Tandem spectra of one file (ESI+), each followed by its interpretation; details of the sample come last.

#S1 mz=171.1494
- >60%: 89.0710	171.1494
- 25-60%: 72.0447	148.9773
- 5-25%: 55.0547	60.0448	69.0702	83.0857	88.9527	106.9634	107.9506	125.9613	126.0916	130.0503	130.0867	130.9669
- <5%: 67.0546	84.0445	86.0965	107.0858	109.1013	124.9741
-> The ion is C9H19N2O+. Observed at 4.2 min.
Chance of each structure for C9H18N2O [M+H]+: 3-Cyclohexyl-1,1-dimethylurea, CN(C)C(=O)NC1CCCCC1 0.38 | none of these 0.62
Peak assignments: m/z 171.1494 C9H19N2O+ (precursor) | m/z 126.0916 C7H12NO+ (loss of C2H7N) | m/z 109.1013 C8H13+ (loss of CH6N2O) | m/z 107.0858 C8H11+ (loss of CH8N2O) | m/z 89.0710 C3H9N2O+ (loss of C6H10) | m/z 86.0965 C5H12N+ (loss of C4H7NO) | m/z 84.0445 C4H6NO+ (loss of C5H13N) | m/z 83.0857 C6H11+ (loss of C3H8N2O) | m/z 72.0447 C3H6NO+ (loss of C6H13N) | m/z 69.0702 C5H9+ | m/z 60.0448 C2H6NO+ | m/z 55.0547 C4H7+

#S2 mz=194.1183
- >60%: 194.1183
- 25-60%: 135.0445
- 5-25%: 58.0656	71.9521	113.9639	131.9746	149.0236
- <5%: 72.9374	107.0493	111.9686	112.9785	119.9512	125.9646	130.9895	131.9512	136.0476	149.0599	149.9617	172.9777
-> The ion is C11H16NO2+. Observed at 4.3 min.
Peak assignments: m/z 194.1183 C11H16NO2+ (precursor) | m/z 149.0599 C9H9O2+ (loss of C2H7N) | m/z 135.0445 C8H7O2+ (loss of C3H9N) | m/z 107.0493 C7H7O+ (loss of C4H9NO) | m/z 58.0656 C3H8N+

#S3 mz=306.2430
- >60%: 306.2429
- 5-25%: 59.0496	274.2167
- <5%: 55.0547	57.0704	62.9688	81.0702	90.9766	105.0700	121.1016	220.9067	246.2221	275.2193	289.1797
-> Tentative composition C19H32NO2+. Observed at 4.4 min.
Peak assignments: m/z 306.2429 C19H32NO2+ (precursor) | m/z 274.2167 C18H28NO+ (loss of CH4O) | m/z 246.2221 C17H28N+ (loss of C2H4O2) | m/z 121.1016 C9H13+ | m/z 105.0700 C8H9+ | m/z 81.0702 C6H9+ | m/z 59.0496 C3H7O+ | m/z 57.0704 C4H9+ | m/z 55.0547 C4H7+

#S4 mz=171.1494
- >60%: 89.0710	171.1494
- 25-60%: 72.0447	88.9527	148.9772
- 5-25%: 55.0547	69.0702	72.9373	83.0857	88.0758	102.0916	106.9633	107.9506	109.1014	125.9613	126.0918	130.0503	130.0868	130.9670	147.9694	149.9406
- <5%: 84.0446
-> The ion is C9H19N2O+. Observed at 4.4 min.
Chance of each structure for C9H18N2O [M+H]+: 3-Cyclohexyl-1,1-dimethylurea, CN(C)C(=O)NC1CCCCC1 0.38 | none of these 0.62
Peak assignments: m/z 171.1494 C9H19N2O+ (precursor) | m/z 126.0918 C7H12NO+ (loss of C2H7N) | m/z 109.1014 C8H13+ (loss of CH6N2O) | m/z 102.0916 C5H12NO+ (loss of C4H7N) | m/z 89.0710 C3H9N2O+ (loss of C6H10) | m/z 88.0758 C4H10NO+ (loss of C5H9N) | m/z 84.0446 C4H6NO+ (loss of C5H13N) | m/z 83.0857 C6H11+ (loss of C3H8N2O) | m/z 72.0447 C3H6NO+ (loss of C6H13N) | m/z 69.0702 C5H9+ | m/z 55.0547 C4H7+

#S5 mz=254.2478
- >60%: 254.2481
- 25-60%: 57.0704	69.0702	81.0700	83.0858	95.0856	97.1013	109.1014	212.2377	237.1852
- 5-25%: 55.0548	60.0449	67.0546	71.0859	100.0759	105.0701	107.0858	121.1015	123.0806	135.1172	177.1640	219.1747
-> The ion is C16H32NO+. Observed at 4.5 min.
Peak assignments: m/z 254.2481 C16H32NO+ (precursor) | m/z 212.2377 C14H30N+ (loss of C2H2O) | m/z 177.1640 C13H21+ (loss of C3H11NO) | m/z 135.1172 C10H15+ | m/z 123.0806 C8H11O+ | m/z 121.1015 C9H13+ | m/z 109.1014 C8H13+ | m/z 107.0858 C8H11+ | m/z 105.0701 C8H9+ | m/z 100.0759 C5H10NO+ | m/z 97.1013 C7H13+ | m/z 95.0856 C7H11+ | m/z 83.0858 C6H11+ | m/z 81.0700 C6H9+ | m/z 71.0859 C5H11+ | m/z 69.0702 C5H9+ | m/z 67.0546 C5H7+ | m/z 60.0449 C2H6NO+ | m/z 57.0704 C4H9+ | m/z 55.0548 C4H7+

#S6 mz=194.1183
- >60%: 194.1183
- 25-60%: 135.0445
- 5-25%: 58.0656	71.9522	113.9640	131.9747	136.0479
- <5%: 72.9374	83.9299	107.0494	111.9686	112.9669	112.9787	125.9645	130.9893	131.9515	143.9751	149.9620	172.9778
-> The ion is C11H16NO2+. Observed at 4.5 min.
Chance of each structure for C11H16NO2 [M]+: (4-carboxyphenyl)methyl-trimethylazanium, C[N+](C)(C)Cc1ccc(C(=O)O)cc1 0.22 | (3-carboxyphenyl)methyl-trimethylazanium, C[N+](C)(C)Cc1cccc(C(=O)O)c1 0.06 | none of these 0.72
Peak assignments: m/z 194.1183 C11H16NO2+ (precursor) | m/z 135.0445 C8H7O2+ (loss of C3H9N) | m/z 107.0494 C7H7O+ (loss of C4H9NO) | m/z 58.0656 C3H8N+

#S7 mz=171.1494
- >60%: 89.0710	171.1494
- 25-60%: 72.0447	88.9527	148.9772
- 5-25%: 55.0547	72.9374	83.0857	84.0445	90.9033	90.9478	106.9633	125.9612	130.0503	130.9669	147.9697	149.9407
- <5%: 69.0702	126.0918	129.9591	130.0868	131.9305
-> The ion is C9H19N2O+. Observed at 4.6 min.
Chance of each structure for C9H18N2O [M+H]+: 3-Cyclohexyl-1,1-dimethylurea, CN(C)C(=O)NC1CCCCC1 0.38 | none of these 0.62
Peak assignments: m/z 171.1494 C9H19N2O+ (precursor) | m/z 126.0918 C7H12NO+ (loss of C2H7N) | m/z 89.0710 C3H9N2O+ (loss of C6H10) | m/z 84.0445 C4H6NO+ (loss of C5H13N) | m/z 83.0857 C6H11+ (loss of C3H8N2O) | m/z 72.0447 C3H6NO+ (loss of C6H13N) | m/z 69.0702 C5H9+ | m/z 55.0547 C4H7+

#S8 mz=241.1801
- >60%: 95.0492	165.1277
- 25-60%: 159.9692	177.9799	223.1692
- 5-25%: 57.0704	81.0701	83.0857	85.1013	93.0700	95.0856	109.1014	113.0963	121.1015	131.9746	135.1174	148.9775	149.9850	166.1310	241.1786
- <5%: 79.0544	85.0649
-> C14H25O3+; most likely C14H24O3 as [M+H]+. No structure assigned. Observed at 4.6 min.
Chance of each structure for C14H24O3 [M+H]+: tetradecane-2,5,8-trione, CCCCCCC(=O)CCC(=O)CCC(C)=O 0.26 | none of these 0.74
Peak assignments: m/z 241.1786 C14H25O3+ (precursor) | m/z 223.1692 C14H23O2+ (loss of H2O) | m/z 165.1277 C11H17O+ (loss of C3H8O2) | m/z 135.1174 C10H15+ | m/z 121.1015 C9H13+ | m/z 113.0963 C7H13O+ | m/z 109.1014 C8H13+ | m/z 95.0856 C7H11+ | m/z 95.0492 C6H7O+ | m/z 93.0700 C7H9+ | m/z 85.1013 C6H13+ | m/z 83.0857 C6H11+ | m/z 81.0701 C6H9+ | m/z 57.0704 C4H9+

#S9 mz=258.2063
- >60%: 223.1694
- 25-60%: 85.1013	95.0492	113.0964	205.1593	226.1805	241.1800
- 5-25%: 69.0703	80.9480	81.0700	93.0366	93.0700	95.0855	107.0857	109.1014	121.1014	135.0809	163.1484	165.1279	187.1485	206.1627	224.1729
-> The ion is C14H28NO3+. Observed at 4.6 min.
Peak assignments: m/z 241.1800 C14H25O3+ (loss of NH3) | m/z 226.1805 C13H24NO2+ (loss of CH4O) | m/z 223.1694 C14H23O2+ (loss of H2O + NH3) | m/z 205.1593 C14H21O+ (loss of 2 H2O + NH3) | m/z 187.1485 C14H19+ (loss of H9NO3) | m/z 165.1279 C11H17O+ (loss of C3H11NO2) | m/z 163.1484 C12H19+ (loss of C2H9NO3) | m/z 135.0809 C9H11O+ | m/z 121.1014 C9H13+ | m/z 113.0964 C7H13O+ | m/z 109.1014 C8H13+ | m/z 107.0857 C8H11+ | m/z 95.0855 C7H11+ | m/z 95.0492 C6H7O+ | m/z 93.0700 C7H9+ | m/z 85.1013 C6H13+ | m/z 81.0700 C6H9+ | m/z 69.0703 C5H9+

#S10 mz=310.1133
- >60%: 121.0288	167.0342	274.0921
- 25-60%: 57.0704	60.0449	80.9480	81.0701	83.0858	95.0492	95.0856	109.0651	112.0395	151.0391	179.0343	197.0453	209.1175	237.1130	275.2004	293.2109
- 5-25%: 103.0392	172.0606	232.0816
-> C11H20NO9+; most likely C11H19NO9 as [M+H]+. No structure assigned. Observed at 4.6 min.
Chance of each structure for C11H19NO9 [M+H]+: N-acetylneuraminate, CC(=O)NC1C(O)CC(O)(C(=O)O)OC1C(O)C(O)CO 0.10 | Aceneuramic acid, CC(=O)NC(C(O)CC(=O)C(=O)O)C(O)C(O)C(O)CO 0.05 | CC(=O)NC1C(O)CC2(OC1C(O)C(O)CO)OC2(O)O 0.04 | none of these 0.81
Peak assignments: m/z 274.0921 C11H16NO7+ (loss of 2 H2O) | m/z 232.0816 C9H14NO6+ (loss of C2H6O3) | m/z 197.0453 C9H9O5+ | m/z 179.0343 C9H7O4+ | m/z 172.0606 C7H10NO4+ | m/z 167.0342 C8H7O4+ | m/z 151.0391 C8H7O3+ | m/z 121.0288 C7H5O2+ | m/z 112.0395 C5H6NO2+ | m/z 109.0651 C7H9O+ | m/z 103.0392 C4H7O3+ | m/z 95.0856 C7H11+ | m/z 95.0492 C6H7O+ | m/z 83.0858 C6H11+ | m/z 81.0701 C6H9+ | m/z 60.0449 C2H6NO+ | m/z 57.0704 C4H9+

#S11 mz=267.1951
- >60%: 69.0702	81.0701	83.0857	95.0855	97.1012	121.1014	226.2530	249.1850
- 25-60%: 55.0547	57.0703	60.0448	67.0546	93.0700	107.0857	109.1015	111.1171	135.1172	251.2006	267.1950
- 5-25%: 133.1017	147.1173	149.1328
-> The ion is C16H27O3+. Observed at 4.7 min.
Peak assignments: m/z 267.1950 C16H27O3+ (precursor) | m/z 249.1850 C16H25O2+ (loss of H2O) | m/z 149.1328 C11H17+ | m/z 147.1173 C11H15+ | m/z 135.1172 C10H15+ | m/z 133.1017 C10H13+ | m/z 121.1014 C9H13+ | m/z 111.1171 C8H15+ | m/z 109.1015 C8H13+ | m/z 107.0857 C8H11+ | m/z 97.1012 C7H13+ | m/z 95.0855 C7H11+ | m/z 93.0700 C7H9+ | m/z 83.0857 C6H11+ | m/z 81.0701 C6H9+ | m/z 69.0702 C5H9+ | m/z 67.0546 C5H7+ | m/z 57.0703 C4H9+ | m/z 55.0547 C4H7+

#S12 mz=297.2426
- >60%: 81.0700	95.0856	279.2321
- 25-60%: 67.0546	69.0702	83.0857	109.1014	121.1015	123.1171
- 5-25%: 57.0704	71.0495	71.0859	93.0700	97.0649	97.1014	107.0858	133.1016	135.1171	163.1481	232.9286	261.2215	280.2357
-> The ion is C18H33O3+. Observed at 4.7 min.
Peak assignments: m/z 279.2321 C18H31O2+ (loss of H2O) | m/z 261.2215 C18H29O+ (loss of 2 H2O) | m/z 163.1481 C12H19+ | m/z 135.1171 C10H15+ | m/z 133.1016 C10H13+ | m/z 123.1171 C9H15+ | m/z 121.1015 C9H13+ | m/z 109.1014 C8H13+ | m/z 107.0858 C8H11+ | m/z 97.1014 C7H13+ | m/z 97.0649 C6H9O+ | m/z 95.0856 C7H11+ | m/z 93.0700 C7H9+ | m/z 83.0857 C6H11+ | m/z 81.0700 C6H9+ | m/z 71.0859 C5H11+ | m/z 71.0495 C4H7O+ | m/z 69.0702 C5H9+ | m/z 67.0546 C5H7+ | m/z 57.0704 C4H9+

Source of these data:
Source: Mus musculus
Acquired on: Q Exactive
Study design: Plasma from mice raised for 10 weeks under normal oxygen, intermittent hypoxia or intermittent hypercapnia, as a model of obstructive sleep apnea.
Time: 10 weeks
Material: blood plasma
Title: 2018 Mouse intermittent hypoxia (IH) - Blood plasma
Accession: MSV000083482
